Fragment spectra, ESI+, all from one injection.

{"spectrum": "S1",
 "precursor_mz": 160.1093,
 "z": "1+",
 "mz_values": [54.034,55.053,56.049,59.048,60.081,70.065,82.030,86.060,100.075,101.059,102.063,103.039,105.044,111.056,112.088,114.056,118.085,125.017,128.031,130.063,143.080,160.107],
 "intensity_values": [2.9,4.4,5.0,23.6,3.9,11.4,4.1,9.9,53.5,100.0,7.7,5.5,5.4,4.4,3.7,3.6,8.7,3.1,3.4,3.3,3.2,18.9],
 "ann": ["","C4H7+","C3H6N+","C3H7O+","","C4H8N+ loss of C2H6N2O2","C4H4NO+ loss of C2H10N2O","C4H8NO+ loss of C2H6N2O","C5H10NO+ loss of CH4N2O","C5H9O2+ loss of CH5N3","","","","C5H7N2O+ loss of CH7NO","","","C5H12NO2+ loss of CH2N2","","","","","precursor"]}
Result: Composition C6H14N3O2+; not identified further. tR 1.1 min.

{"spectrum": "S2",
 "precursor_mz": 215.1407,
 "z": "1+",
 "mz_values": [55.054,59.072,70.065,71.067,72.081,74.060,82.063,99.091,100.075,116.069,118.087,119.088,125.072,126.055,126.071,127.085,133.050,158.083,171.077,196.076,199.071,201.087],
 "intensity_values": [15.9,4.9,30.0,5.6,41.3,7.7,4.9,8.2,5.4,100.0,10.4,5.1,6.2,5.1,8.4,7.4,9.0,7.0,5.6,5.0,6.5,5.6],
 "ann": ["C4H7+","","C4H8N+","","C4H10N+","C3H8NO+","","C5H11N2+","C5H10NO+","C5H10NO2+ loss of C5H9NO","C5H12NO2+ loss of C5H7NO","","","C6H8NO2+ loss of C4H11NO","","","","","C7H11N2O3+ loss of C3H8","","",""]}
Result: Ion C10H19N2O3+, likely [M+H]+ of C10H18N2O3; structure open. tR 1.0 min.
Possible structures for C10H18N2O3 [M+H]+ (probability): Valylproline, CC(C)C(N)C(=O)N1CCCC1C(=O)O (0.30); not listed (0.70)

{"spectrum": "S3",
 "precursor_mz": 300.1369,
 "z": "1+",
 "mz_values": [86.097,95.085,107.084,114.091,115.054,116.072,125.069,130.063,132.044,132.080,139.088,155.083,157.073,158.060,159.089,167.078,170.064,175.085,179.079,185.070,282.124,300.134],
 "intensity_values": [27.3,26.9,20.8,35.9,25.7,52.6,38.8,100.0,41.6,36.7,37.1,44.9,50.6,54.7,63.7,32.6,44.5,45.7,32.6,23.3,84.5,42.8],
 "ann": ["C5H12N+","C7H11+","C8H11+","C6H12NO+","C9H7+","","","","C8H6NO+","C9H10N+","","","","C10H8NO+","","","","C10H11N2O+","","C11H9N2O+","C16H16N3O2+ loss of H2O","precursor"]}
Result: Composition C16H18N3O3+; not identified further. tR 1.9 min.

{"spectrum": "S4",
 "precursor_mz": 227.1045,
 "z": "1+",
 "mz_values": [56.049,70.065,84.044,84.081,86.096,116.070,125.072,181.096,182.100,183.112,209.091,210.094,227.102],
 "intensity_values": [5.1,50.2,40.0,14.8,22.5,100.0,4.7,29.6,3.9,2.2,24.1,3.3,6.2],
 "ann": ["C3H6N+","C4H8N+ pyrrolinium (proline/pyrrolidine immonium)","C4H6NO+ (piece *C1CCC(=O)N1)","C5H10N+","C5H12N+","C5H10NO2+","","C9H13N2O2+ loss of CH2O2","","C9H15N2O2+ loss of CO2","C10H13N2O3+ loss of H2O","","precursor"]}
Result: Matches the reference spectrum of PyroGlu-Pro. Formula C10H14N2O4, ion [M+H]+, structure O=C1CCC(C(=O)N2CCCC2C(=O)O)N1. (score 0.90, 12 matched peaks). tR 1.1 min.

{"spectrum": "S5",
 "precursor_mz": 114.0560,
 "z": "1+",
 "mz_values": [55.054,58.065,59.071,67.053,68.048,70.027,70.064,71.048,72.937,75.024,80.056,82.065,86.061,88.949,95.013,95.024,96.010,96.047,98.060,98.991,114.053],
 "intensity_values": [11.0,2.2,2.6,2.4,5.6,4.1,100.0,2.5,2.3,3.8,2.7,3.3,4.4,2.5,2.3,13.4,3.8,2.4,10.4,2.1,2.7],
 "ann": ["C4H7+ loss of CHNO2","","","","","","C4H8N+ loss of CO2","","","","","","C4H8NO+ loss of CO","","","","","","","","precursor"]}
Result: Ion C5H8NO2+, likely [M+H]+ of C5H7NO2; structure open. tR 1.0 min.

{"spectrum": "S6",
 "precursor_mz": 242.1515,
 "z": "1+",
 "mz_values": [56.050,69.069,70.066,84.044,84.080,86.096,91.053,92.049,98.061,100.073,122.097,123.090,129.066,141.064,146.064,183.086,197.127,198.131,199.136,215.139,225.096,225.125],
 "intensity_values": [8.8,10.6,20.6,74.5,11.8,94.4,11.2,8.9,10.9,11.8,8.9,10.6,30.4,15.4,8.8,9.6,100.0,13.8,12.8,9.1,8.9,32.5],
 "ann": ["C3H6N+","C5H9+","C4H8N+","C4H6NO+","C5H10N+","C5H12N+","C7H7+","C6H6N+","C5H8NO+","","C8H12N+","C7H11N2+","C5H9N2O2+","","","","C10H17N2O2+ loss of CH3NO","","","C10H19N2O3+ loss of HCN","",""]}
Result: Composition C11H20N3O3+; not identified further. tR 1.3 min.
Possible structures for C11H19N3O3 [M+H]+ (probability): CC(C)CC1NC(=O)C(CCC(N)=O)NC1=O (0.50); CC(C)CC(NC(=O)C1CCC(=O)N1)C(N)=O (0.14); not listed (0.36)

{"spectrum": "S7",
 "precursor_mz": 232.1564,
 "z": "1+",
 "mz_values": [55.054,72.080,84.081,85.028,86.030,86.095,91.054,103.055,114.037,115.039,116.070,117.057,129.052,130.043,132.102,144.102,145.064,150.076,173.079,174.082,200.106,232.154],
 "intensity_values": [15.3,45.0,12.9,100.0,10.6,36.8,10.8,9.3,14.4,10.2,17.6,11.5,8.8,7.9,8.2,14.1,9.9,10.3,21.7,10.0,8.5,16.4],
 "ann": ["C4H7+","C4H10N+","C5H10N+","C4H5O2+","","C5H12N+","C7H7+","C8H7+","","C5H7O3+","C5H10NO2+","C8H7N+•","","","C6H14NO2+","C7H14NO2+ loss of C4H8O2","","C5H12NO4+ loss of C6H10","","","","precursor"]}
Result: CAR 4:0, C11H21NO4, [M+H]+; acylcarnitine by its class-specific fragments. tR 1.3 min.

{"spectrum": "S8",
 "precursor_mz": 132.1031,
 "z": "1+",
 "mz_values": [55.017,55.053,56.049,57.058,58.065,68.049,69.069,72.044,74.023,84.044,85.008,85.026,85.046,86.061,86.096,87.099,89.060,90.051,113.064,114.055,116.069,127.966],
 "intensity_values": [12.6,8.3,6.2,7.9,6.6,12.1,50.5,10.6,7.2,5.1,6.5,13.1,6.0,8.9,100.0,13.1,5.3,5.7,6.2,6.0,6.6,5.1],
 "ann": ["C3H3O+ loss of C3H11NO","","C3H6N+ loss of C3H8O2","","C3H8N+ loss of C3H6O2","C4H6N+ loss of C2H8O2","C5H9+ loss of CH5NO2","C3H6NO+ loss of C3H8O","C2H4NO2+ loss of C4H10","C4H6NO+ loss of C2H8O","","","","","C5H12N+ loss of CH2O2","","C4H9O2+ loss of C2H5N","","","","C5H10NO2+ loss of CH4",""]}
Result: Ion C6H14NO2+, likely [M+H]+ of C6H13NO2; structure open. tR 1.1 min.
Possible structures for C6H13NO2 [M+H]+ (probability): Isoleucine, CCC(C)C(N)C(=O)O (0.44); Leucine, CC(C)CC(N)C(=O)O (0.06); not listed (0.50)

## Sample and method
Species: Stachybotrys
Mass spectrometer: Xevo G2 Q-Tof
Dataset: Stachybotrys at
